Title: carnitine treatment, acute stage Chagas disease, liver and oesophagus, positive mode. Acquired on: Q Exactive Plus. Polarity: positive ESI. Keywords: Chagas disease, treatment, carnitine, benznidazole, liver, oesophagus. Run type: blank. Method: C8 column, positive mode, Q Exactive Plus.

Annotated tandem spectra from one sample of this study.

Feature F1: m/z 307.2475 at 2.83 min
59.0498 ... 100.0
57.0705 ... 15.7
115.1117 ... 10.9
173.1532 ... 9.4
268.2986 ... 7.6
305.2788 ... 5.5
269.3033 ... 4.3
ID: Likely formula C16H34O5 ([M+H]+, ion C16H35O5+). Class: Organooxygen compounds.
Ranked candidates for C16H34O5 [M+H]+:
- CCCCOCC(C)OCC(C)OCC(C)OCC(C)O 0.30
- 3-[3-[3-(3-butoxypropoxy)propoxy]propoxy]propan-1-ol, CCCCOCCCOCCCOCCCOCCCO 0.24
- 2-[2-[2-(2-butoxypropoxy)propoxy]propoxy]propan-1-ol, CCCCOC(C)COC(C)COC(C)COC(C)CO 0.05
- none of these 0.41
Annotated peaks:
- 57.0705: C4H9+
- 59.0498: C3H7O+
- 115.1117: C7H15O+
- 173.1532: C10H21O2+

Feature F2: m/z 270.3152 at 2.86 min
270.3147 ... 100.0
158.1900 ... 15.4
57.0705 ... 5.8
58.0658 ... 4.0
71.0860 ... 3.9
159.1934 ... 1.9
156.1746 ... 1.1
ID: Composition C18H40N+; not identified further. Class: Organonitrogen compounds.
Annotated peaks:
- 57.0705: C4H9+
- 58.0658: C3H8N+
- 71.0860: C5H11+
- 156.1746: C10H22N+
- 158.1900: C10H24N+
- 270.3147: C18H40N+ precursor

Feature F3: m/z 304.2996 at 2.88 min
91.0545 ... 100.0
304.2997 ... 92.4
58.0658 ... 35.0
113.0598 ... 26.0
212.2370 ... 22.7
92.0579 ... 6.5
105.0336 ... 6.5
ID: Benzododecinium, CCCCCCCCCCCC[N+](C)(C)Cc1ccccc1 or a close isomer (C21H38N, [M]+). Class: Benzene and substituted derivatives.
Ranked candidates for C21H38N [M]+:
- Benzododecinium, CCCCCCCCCCCC[N+](C)(C)Cc1ccccc1 0.48
- none of these 0.52
Annotated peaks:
- 58.0658: C3H8N+
- 91.0545: C7H7+
- 212.2370: C14H30N+ (C7H8 lost)
- 304.2997: C21H38N+ precursor

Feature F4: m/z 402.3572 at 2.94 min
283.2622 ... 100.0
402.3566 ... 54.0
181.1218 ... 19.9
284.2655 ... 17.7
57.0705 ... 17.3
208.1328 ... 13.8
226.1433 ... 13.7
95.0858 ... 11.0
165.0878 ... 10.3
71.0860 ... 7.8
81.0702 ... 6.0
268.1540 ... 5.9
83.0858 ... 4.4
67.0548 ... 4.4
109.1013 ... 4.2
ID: Composition C23H48NO4+; not identified further.
Ranked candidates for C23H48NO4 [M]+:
- 2-hexadecanoyloxyethyl-bis(2-hydroxyethyl)-methylazanium, CCCCCCCCCCCCCCCC(=O)OCC[N+](C)(CCO)CCO 0.37
- none of these 0.63
Annotated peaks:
- 57.0705: C4H9+
- 67.0548: C5H7+
- 71.0860: C5H11+
- 81.0702: C6H9+
- 83.0858: C6H11+
- 95.0858: C7H11+
- 109.1013: C8H13+
- 181.1218: C11H17O2+
- 283.2622: C18H35O2+
- 402.3566: C23H48NO4+ precursor

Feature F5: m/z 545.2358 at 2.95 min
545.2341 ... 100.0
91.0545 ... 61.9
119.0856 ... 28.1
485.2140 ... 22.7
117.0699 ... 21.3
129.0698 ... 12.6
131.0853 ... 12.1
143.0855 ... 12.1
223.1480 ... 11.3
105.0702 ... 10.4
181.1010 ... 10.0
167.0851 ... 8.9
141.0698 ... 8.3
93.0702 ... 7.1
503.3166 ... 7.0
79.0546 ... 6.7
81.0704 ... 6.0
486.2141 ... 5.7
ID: Likely formula C27H38O10 ([M+Na]+, ion C27H38NaO10+).
Annotated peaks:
- 79.0546: C6H7+
- 81.0704: C6H9+
- 91.0545: C7H7+
- 93.0702: C7H9+
- 105.0702: C8H9+
- 117.0699: C9H9+
- 119.0856: C9H11+
- 129.0698: C10H9+
- 131.0853: C10H11+
- 141.0698: C11H9+
- 143.0855: C11H11+
- 167.0851: C13H11+
- 181.1010: C14H13+
- 223.1480: C17H19+
- 485.2140: C25H34NaO8+ (C2H4O2 lost)
- 545.2341: C27H38NaO10+ precursor

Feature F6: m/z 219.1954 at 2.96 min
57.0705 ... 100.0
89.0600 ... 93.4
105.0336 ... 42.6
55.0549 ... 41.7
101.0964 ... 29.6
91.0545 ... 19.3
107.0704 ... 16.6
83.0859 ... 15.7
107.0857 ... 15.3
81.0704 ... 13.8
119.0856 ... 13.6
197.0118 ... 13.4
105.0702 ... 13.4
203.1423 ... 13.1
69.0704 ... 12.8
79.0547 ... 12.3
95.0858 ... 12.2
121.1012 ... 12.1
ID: Likely formula C12H26O3 ([M+H]+, ion C12H27O3+). Class: Organooxygen compounds.
Ranked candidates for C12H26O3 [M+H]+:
- 1-[2-(2-butoxyethoxy)ethoxy]butane, CCCCOCCOCCOCCCC 0.48
- none of these 0.52
Annotated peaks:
- 55.0549: C4H7+
- 57.0705: C4H9+
- 69.0704: C5H9+
- 79.0547: C6H7+
- 81.0704: C6H9+
- 83.0859: C6H11+
- 95.0858: C7H11+
- 101.0964: C6H13O+
- 107.0704: C4H11O3+
- 107.0857: C8H11+
- 121.1012: C9H13+ (C3H14O3 lost)

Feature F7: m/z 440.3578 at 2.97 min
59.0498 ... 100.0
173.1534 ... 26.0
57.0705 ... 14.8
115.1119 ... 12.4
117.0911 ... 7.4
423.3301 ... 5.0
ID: Likely formula C22H46O7 ([M+NH4]+, ion C22H50NO7+). Class: Organooxygen compounds.
Ranked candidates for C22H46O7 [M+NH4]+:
- CCCCOCC(C)OCC(C)OCC(C)OCC(C)OCC(C)OCC(C)O 0.29
- CCCCOC(C)COC(C)COC(C)COC(C)COC(C)COC(C)CO 0.18
- CC(C)COC(C)COC(C)COC(C)COC(C)COC(C)COC(C)CO 0.04
- none of these 0.49
Annotated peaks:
- 57.0705: C4H9+
- 59.0498: C3H7O+
- 115.1119: C7H15O+
- 117.0911: C6H13O2+
- 173.1534: C10H21O2+
- 423.3301: C22H47O7+ (NH3 lost)

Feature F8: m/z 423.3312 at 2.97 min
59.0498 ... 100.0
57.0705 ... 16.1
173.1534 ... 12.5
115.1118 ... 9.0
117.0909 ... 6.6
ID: Composition C22H47O7+; not identified further. Class: Organooxygen compounds.
Ranked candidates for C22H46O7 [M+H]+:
- CCCCOCC(C)OCC(C)OCC(C)OCC(C)OCC(C)OCC(C)O 0.23
- CCCCOC(C)COC(C)COC(C)COC(C)COC(C)COC(C)CO 0.06
- CC(C)COC(C)COC(C)COC(C)COC(C)COC(C)COC(C)CO 0.05
- none of these 0.66
Annotated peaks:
- 57.0705: C4H9+
- 59.0498: C3H7O+
- 115.1118: C7H15O+
- 117.0909: C6H13O2+
- 173.1534: C10H21O2+

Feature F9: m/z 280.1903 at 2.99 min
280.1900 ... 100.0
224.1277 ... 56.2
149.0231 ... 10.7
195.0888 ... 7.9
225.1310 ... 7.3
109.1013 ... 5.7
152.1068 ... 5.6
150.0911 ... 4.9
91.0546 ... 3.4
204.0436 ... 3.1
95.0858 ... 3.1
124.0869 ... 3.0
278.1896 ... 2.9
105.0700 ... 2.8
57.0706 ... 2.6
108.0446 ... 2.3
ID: Composition C16H26NO3+; not identified further.
Annotated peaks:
- 57.0706: C4H9+
- 91.0546: C7H7+
- 95.0858: C7H11+
- 105.0700: C8H9+
- 108.0446: C6H6NO+
- 109.1013: C8H13+
- 149.0231: C8H5O3+
- 150.0911: C9H12NO+
- 152.1068: C9H14NO+
- 195.0888: C10H13NO3+•
- 224.1277: C12H18NO3+ (C4H8 lost)
- 280.1900: C16H26NO3+ precursor

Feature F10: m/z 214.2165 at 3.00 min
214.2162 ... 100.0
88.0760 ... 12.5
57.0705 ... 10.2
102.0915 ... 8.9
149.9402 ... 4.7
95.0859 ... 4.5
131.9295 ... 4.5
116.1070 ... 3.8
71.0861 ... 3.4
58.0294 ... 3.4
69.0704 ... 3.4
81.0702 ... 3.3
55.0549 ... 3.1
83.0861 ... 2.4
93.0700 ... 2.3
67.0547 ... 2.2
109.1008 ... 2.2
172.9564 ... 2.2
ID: Composition C13H28NO+; not identified further.
Annotated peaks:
- 55.0549: C4H7+
- 57.0705: C4H9+
- 58.0294: C2H4NO+
- 67.0547: C5H7+
- 69.0704: C5H9+
- 71.0861: C5H11+
- 81.0702: C6H9+
- 83.0861: C6H11+
- 88.0760: C4H10NO+
- 93.0700: C7H9+
- 95.0859: C7H11+
- 102.0915: C5H12NO+
- 109.1008: C8H13+
- 116.1070: C6H14NO+ (C7H14 lost)
- 214.2162: C13H28NO+ precursor

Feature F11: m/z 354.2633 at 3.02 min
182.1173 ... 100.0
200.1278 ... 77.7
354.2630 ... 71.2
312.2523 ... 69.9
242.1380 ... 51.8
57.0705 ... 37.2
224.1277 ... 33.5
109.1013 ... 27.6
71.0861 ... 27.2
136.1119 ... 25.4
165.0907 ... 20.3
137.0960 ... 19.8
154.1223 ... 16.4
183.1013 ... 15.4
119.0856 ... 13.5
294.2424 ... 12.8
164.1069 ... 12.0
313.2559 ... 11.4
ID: Composition C20H36NO4+; not identified further.
Annotated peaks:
- 57.0705: C4H9+
- 71.0861: C5H11+
- 109.1013: C8H13+
- 119.0856: C9H11+
- 136.1119: C9H14N+
- 137.0960: C9H13O+
- 154.1223: C9H16NO+
- 164.1069: C10H14NO+
- 165.0907: C10H13O2+
- 182.1173: C10H16NO2+
- 183.1013: C10H15O3+
- 200.1278: C10H18NO3+
- 224.1277: C12H18NO3+
- 242.1380: C12H20NO4+
- 294.2424: C18H32NO2+ (C2H4O2 lost)
- 312.2523: C18H34NO3+ (C2H2O lost)
- 354.2630: C20H36NO4+ precursor

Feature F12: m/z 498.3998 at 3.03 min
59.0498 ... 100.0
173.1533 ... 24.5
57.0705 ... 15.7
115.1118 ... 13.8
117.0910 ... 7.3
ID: Likely formula C25H52O8 ([M+NH4]+, ion C25H56NO8+). Class: Organooxygen compounds.
Ranked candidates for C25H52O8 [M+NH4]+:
- CCCCOCC(C)OCC(C)OCC(C)OCC(C)OCC(C)OCC(C)OCC(C)O 0.25
- CCCCOC(C)COC(C)COC(C)COC(C)COC(C)COC(C)COC(C)CO 0.07
- none of these 0.68
Annotated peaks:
- 57.0705: C4H9+
- 59.0498: C3H7O+
- 115.1118: C7H15O+
- 117.0910: C6H13O2+
- 173.1533: C10H21O2+

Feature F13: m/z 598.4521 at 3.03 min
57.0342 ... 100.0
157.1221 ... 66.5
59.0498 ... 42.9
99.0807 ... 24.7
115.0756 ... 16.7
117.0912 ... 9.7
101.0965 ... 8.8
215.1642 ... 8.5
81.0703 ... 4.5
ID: Likely formula C30H60O10 ([M+NH4]+, ion C30H64NO10+). Class: Organooxygen compounds.
Ranked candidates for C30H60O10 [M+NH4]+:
- C=CCOCC(C)OCC(C)OCC(C)OCC(C)OCC(C)OCC(C)OCC(C)OCC(C)OCC(C)O (in silico) 0.18
- C=CCOC(C)COC(C)COC(C)COC(C)COC(C)COC(C)COC(C)COC(C)COC(C)CO (in silico) 0.05
- none of these 0.77
Annotated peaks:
- 57.0342: C3H5O+
- 59.0498: C3H7O+
- 81.0703: C6H9+
- 99.0807: C6H11O+
- 101.0965: C6H13O+
- 115.0756: C6H11O2+
- 117.0912: C6H13O2+
- 157.1221: C9H17O2+
- 215.1642: C12H23O3+

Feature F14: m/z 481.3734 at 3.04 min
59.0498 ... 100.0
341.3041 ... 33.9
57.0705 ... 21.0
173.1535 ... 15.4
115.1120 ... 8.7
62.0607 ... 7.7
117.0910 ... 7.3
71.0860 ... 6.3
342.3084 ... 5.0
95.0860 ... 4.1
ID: Likely formula C25H52O8 ([M+H]+, ion C25H53O8+). Class: Organooxygen compounds.
Ranked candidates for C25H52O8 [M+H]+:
- CCCCOCC(C)OCC(C)OCC(C)OCC(C)OCC(C)OCC(C)OCC(C)O 0.19
- CCCCOC(C)COC(C)COC(C)COC(C)COC(C)COC(C)COC(C)CO 0.08
- CCC(C)OCC(C)OCC(C)OCC(C)OCC(C)OCC(C)OCC(C)OCC(C)O 0.05
- CC(C)COC(C)COC(C)COC(C)COC(C)COC(C)COC(C)COC(C)CO 0.04
- none of these 0.64
Annotated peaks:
- 57.0705: C4H9+
- 59.0498: C3H7O+
- 71.0860: C5H11+
- 95.0860: C7H11+
- 115.1120: C7H15O+
- 117.0910: C6H13O2+
- 173.1535: C10H21O2+

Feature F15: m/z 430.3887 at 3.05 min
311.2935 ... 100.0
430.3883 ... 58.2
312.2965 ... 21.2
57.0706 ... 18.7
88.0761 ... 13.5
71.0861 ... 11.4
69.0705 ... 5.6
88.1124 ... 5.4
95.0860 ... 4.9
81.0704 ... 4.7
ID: Composition C25H52NO4+; not identified further. Class: Fatty Acyls.
Ranked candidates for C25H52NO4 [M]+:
- bis(2-hydroxyethyl)-methyl-(2-octadecanoyloxyethyl)azanium, CCCCCCCCCCCCCCCCCC(=O)OCC[N+](C)(CCO)CCO 0.36
- none of these 0.64
Annotated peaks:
- 57.0706: C4H9+
- 69.0705: C5H9+
- 71.0861: C5H11+
- 81.0704: C6H9+
- 88.0761: C4H10NO+
- 88.1124: C5H14N+
- 95.0860: C7H11+
- 311.2935: C20H39O2+
- 430.3883: C25H52NO4+ precursor

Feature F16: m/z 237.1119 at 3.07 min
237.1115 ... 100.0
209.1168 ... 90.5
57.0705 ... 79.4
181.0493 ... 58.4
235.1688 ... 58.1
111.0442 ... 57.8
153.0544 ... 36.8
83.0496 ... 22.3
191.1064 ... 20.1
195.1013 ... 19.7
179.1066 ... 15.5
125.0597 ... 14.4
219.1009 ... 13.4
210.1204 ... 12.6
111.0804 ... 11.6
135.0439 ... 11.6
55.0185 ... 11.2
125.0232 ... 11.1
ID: Composition C13H17O4+; not identified further.
Annotated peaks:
- 55.0185: C3H3O+
- 57.0705: C4H9+
- 83.0496: C5H7O+
- 111.0442: C6H7O2+
- 111.0804: C7H11O+
- 125.0232: C6H5O3+
- 125.0597: C7H9O2+
- 135.0439: C8H7O2+
- 153.0544: C8H9O3+ (C5H8O lost)
- 179.1066: C11H15O2+ (C2H2O2 lost)
- 181.0493: C9H9O4+ (C4H8 lost)
- 191.1064: C12H15O2+ (CH2O2 lost)
- 195.1013: C11H15O3+ (C2H2O lost)
- 209.1168: C12H17O3+ (CO lost)
- 219.1009: C13H15O3+ (H2O lost)
- 237.1115: C13H17O4+ precursor

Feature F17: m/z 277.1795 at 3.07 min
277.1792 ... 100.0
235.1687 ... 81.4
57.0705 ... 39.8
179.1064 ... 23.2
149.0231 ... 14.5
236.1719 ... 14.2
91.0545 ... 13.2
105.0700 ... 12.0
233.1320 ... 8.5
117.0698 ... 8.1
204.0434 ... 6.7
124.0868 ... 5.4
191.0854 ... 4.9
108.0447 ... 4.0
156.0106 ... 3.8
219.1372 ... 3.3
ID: Composition C17H25O3+; not identified further.
Annotated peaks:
- 57.0705: C4H9+
- 91.0545: C7H7+
- 105.0700: C8H9+
- 117.0698: C9H9+
- 149.0231: C8H5O3+
- 179.1064: C11H15O2+ (C6H10O lost)
- 219.1372: C14H19O2+ (C3H6O lost)
- 235.1687: C15H23O2+ (C2H2O lost)
- 277.1792: C17H25O3+ precursor

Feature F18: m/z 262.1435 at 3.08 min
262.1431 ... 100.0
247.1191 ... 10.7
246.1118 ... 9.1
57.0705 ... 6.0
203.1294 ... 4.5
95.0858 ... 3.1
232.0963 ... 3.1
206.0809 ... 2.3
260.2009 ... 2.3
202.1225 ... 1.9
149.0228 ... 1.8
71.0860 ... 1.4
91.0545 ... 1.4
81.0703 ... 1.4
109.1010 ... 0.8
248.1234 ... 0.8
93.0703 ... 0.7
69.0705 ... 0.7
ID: Likely formula C15H19NO3 ([M+H]+, ion C15H20NO3+). Class: Benzoxazoles.
Annotated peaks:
- 57.0705: C4H9+
- 69.0705: C5H9+
- 71.0860: C5H11+
- 81.0703: C6H9+
- 91.0545: C7H7+
- 93.0703: C7H9+
- 95.0858: C7H11+
- 109.1010: C8H13+
- 149.0228: C8H5O3+
- 202.1225: C13H16NO+ (C2H4O2 lost)
- 206.0809: C11H12NO3+ (C4H8 lost)
- 232.0963: C13H14NO3+ (C2H6 lost)
- 246.1118: C14H16NO3+ (CH4 lost)
- 247.1191: C14H17NO3+•
- 262.1431: C15H20NO3+ precursor

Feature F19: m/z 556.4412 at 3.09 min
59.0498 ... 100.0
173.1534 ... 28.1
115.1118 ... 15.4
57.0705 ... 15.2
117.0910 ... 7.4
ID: Likely formula C28H58O9 ([M+NH4]+, ion C28H62NO9+). Class: Organooxygen compounds.
Ranked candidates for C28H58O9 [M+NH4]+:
- CCCCOCC(C)OCC(C)OCC(C)OCC(C)OCC(C)OCC(C)OCC(C)OCC(C)O 0.49
- CCCCOC(C)COC(C)COC(C)COC(C)COC(C)COC(C)COC(C)COC(C)CO 0.08
- none of these 0.43
Annotated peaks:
- 57.0705: C4H9+
- 59.0498: C3H7O+
- 115.1118: C7H15O+
- 117.0910: C6H13O2+
- 173.1534: C10H21O2+

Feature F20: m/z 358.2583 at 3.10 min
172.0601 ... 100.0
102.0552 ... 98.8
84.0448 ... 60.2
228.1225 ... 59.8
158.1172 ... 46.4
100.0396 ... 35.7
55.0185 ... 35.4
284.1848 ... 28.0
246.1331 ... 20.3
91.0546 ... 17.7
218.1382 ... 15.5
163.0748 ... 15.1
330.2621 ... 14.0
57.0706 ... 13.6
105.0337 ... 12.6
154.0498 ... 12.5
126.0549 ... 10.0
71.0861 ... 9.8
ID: Likely formula C19H35NO5 ([M+H]+, ion C19H36NO5+). Class: Carboxylic acids and derivatives.
Annotated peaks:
- 55.0185: C3H3O+
- 57.0706: C4H9+
- 71.0861: C5H11+
- 84.0448: C4H6NO+
- 91.0546: C7H7+
- 100.0396: C4H6NO2+
- 102.0552: C4H8NO2+
- 105.0337: C7H5O+
- 126.0549: C6H8NO2+
- 154.0498: C7H8NO3+
- 158.1172: C8H16NO2+
- 163.0748: C10H11O2+
- 172.0601: C7H10NO4+
- 218.1382: C10H20NO4+
- 228.1225: C11H18NO4+
- 246.1331: C11H20NO5+
- 284.1848: C15H26NO4+ (C4H10O lost)

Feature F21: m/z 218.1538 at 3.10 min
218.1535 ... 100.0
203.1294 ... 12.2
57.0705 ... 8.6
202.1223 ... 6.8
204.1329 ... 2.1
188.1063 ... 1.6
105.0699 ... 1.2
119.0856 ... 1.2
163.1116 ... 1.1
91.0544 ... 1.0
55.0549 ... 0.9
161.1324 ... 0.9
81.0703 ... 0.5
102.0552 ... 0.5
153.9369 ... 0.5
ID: Likely formula C14H19NO ([M+H]+, ion C14H20NO+).
Annotated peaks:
- 55.0549: C4H7+
- 57.0705: C4H9+
- 81.0703: C6H9+
- 91.0544: C7H7+
- 105.0699: C8H9+
- 119.0856: C9H11+ (C5H9NO lost)
- 161.1324: C12H17+ (C2H3NO lost)
- 163.1116: C11H15O+ (C3H5N lost)
- 188.1063: C12H14NO+ (C2H6 lost)
- 202.1223: C13H16NO+ (CH4 lost)
- 203.1294: C13H17NO+•
- 218.1535: C14H20NO+ precursor

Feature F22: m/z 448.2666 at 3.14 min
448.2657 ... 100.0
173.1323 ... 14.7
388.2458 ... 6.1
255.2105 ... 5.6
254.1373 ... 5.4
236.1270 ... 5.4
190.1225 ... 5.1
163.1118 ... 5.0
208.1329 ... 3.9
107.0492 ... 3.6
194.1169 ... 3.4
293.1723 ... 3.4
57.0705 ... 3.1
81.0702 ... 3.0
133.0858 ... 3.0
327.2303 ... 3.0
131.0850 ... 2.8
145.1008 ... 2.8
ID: Composition C23H39NNaO6+; not identified further. Another ion of the same compound would help confirm this.
Annotated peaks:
- 57.0705: C4H9+
- 81.0702: C6H9+
- 107.0492: C7H7O+
- 131.0850: C10H11+
- 145.1008: C11H13+
- 163.1118: C11H15O+
- 173.1323: C13H17+
- 190.1225: C12H16NO+
- 194.1169: C11H16NO2+
- 208.1329: C12H18NO2+
- 254.1373: C11H21NNaO4+
- 255.2105: C19H27+
- 293.1723: C15H26NaO4+
- 388.2458: C21H35NNaO4+ (C2H4O2 lost)
- 448.2657: C23H39NNaO6+ precursor

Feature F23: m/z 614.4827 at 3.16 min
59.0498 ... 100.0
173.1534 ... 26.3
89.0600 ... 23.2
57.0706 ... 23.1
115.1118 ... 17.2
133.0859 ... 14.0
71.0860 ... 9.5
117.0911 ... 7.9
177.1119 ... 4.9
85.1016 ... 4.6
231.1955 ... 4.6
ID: Likely formula C31H64O10 ([M+NH4]+, ion C31H68NO10+). Class: Organooxygen compounds.
Ranked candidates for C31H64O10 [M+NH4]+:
- CCCCOCC(C)OCC(C)OCC(C)OCC(C)OCC(C)OCC(C)OCC(C)OCC(C)OCC(C)O 0.46
- CCCCOC(C)COC(C)COC(C)COC(C)COC(C)COC(C)COC(C)COC(C)COC(C)CO 0.09
- none of these 0.45
Annotated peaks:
- 57.0706: C4H9+
- 59.0498: C3H7O+
- 71.0860: C5H11+
- 85.1016: C6H13+
- 89.0600: C4H9O2+
- 115.1118: C7H15O+
- 117.0911: C6H13O2+
- 133.0859: C6H13O3+
- 173.1534: C10H21O2+
- 177.1119: C8H17O4+
- 231.1955: C13H27O3+

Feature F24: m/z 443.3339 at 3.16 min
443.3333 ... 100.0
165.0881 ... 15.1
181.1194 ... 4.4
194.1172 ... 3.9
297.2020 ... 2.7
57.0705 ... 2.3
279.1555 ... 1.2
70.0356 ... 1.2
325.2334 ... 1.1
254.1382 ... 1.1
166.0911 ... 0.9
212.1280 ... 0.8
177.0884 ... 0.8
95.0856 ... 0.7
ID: Likely formula C23H48O6 ([M+Na]+, ion C23H48NaO6+). Class: Organooxygen compounds. Another ion of the same compound would help confirm this.
Annotated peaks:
- 57.0705: C4H9+
- 95.0856: C7H11+
- 181.1194: C9H18NaO2+
- 325.2334: C17H34NaO4+
- 443.3333: C23H48NaO6+ precursor

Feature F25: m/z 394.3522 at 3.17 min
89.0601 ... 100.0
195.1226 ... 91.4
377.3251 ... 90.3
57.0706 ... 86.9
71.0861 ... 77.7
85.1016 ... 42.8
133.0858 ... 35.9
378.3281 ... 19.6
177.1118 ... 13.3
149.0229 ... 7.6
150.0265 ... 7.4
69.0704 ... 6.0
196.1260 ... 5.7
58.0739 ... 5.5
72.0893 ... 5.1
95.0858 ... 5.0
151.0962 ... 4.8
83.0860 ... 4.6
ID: Likely formula C21H44O5 ([M+NH4]+, ion C21H48NO5+). Class: Organooxygen compounds.
Ranked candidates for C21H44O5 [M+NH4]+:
- 2-[2-[2-(2-tridecoxyethoxy)ethoxy]ethoxy]ethanol, CCCCCCCCCCCCCOCCOCCOCCOCCO 0.30
- 2-[2-[2-[2-(11-methyldodecoxy)ethoxy]ethoxy]ethoxy]ethanol, CC(C)CCCCCCCCCCOCCOCCOCCOCCO 0.05
- none of these 0.65
Annotated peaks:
- 57.0706: C4H9+
- 69.0704: C5H9+
- 71.0861: C5H11+
- 83.0860: C6H11+
- 85.1016: C6H13+
- 95.0858: C7H11+
- 151.0962: C6H15O4+
- 195.1226: C8H19O5+
- 377.3251: C21H45O5+ (NH3 lost)

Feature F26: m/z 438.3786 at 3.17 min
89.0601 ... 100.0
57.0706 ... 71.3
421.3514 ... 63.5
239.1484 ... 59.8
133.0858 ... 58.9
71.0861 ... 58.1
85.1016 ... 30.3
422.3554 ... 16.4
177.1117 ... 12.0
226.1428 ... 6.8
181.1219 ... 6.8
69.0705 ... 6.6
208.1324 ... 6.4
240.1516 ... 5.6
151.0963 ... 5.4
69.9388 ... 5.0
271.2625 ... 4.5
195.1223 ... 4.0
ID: Likely formula C23H48O6 ([M+NH4]+, ion C23H52NO6+). Class: Organooxygen compounds.
Ranked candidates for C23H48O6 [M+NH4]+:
- 2-[2-[2-[2-(2-tridecoxyethoxy)ethoxy]ethoxy]ethoxy]ethanol, CCCCCCCCCCCCCOCCOCCOCCOCCOCCO 0.30
- none of these 0.70
Annotated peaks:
- 57.0706: C4H9+
- 69.0705: C5H9+
- 71.0861: C5H11+
- 85.1016: C6H13+
- 151.0963: C6H15O4+
- 181.1219: C11H17O2+
- 195.1223: C8H19O5+
- 239.1484: C10H23O6+
- 421.3514: C23H49O6+ (NH3 lost)

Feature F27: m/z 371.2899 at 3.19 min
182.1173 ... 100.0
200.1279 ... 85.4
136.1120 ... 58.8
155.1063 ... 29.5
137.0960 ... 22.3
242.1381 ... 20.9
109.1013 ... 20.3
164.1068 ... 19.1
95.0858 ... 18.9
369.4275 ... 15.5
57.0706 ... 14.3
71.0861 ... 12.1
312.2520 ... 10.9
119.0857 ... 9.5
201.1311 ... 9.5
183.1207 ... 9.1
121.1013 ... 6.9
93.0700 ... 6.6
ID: Composition C20H39N2O4+; not identified further. Class: Fatty Acyls.
Annotated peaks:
- 57.0706: C4H9+
- 71.0861: C5H11+
- 93.0700: C7H9+
- 95.0858: C7H11+
- 109.1013: C8H13+
- 119.0857: C9H11+
- 121.1013: C9H13+
- 136.1120: C9H14N+
- 137.0960: C9H13O+
- 155.1063: C9H15O2+
- 164.1068: C10H14NO+
- 182.1173: C10H16NO2+
- 200.1279: C10H18NO3+
- 242.1381: C12H20NO4+
- 312.2520: C18H34NO3+ (C2H5NO lost)

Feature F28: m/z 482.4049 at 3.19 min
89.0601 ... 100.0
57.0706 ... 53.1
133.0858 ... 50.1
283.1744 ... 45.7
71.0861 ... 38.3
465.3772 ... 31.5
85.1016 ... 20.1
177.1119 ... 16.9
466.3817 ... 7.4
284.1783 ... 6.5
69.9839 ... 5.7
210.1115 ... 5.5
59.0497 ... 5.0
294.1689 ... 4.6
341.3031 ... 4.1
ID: Likely formula C25H52O7 ([M+NH4]+, ion C25H56NO7+). Class: Organooxygen compounds.
Ranked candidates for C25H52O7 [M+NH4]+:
- CCCCCCCCCCCCCOCCOCCOCCOCCOCCOCCO 0.30
- CC(C)CCCCCCCCCCOCCOCCOCCOCCOCCOCCO 0.11
- none of these 0.59
Annotated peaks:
- 57.0706: C4H9+
- 59.0497: C3H7O+
- 71.0861: C5H11+
- 85.1016: C6H13+
- 283.1744: C12H27O7+
- 465.3772: C25H53O7+ (NH3 lost)

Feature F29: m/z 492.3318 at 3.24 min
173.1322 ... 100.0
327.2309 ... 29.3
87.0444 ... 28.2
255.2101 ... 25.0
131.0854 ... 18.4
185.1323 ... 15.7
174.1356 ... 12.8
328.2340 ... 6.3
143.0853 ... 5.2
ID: Likely formula C28H42O6 ([M+NH4]+, ion C28H46NO6+). Class: Prenol lipids.
Ranked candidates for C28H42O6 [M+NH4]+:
- CC(=O)OCCOCCOCCOC(=O)C1(C)CCCC2(C)c3ccc(C(C)C)cc3CCC12 (in silico) 0.21
- none of these 0.79
Annotated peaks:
- 87.0444: C4H7O2+
- 131.0854: C10H11+
- 143.0853: C11H11+
- 173.1322: C13H17+
- 185.1323: C14H17+
- 255.2101: C19H27+
- 327.2309: C22H31O2+
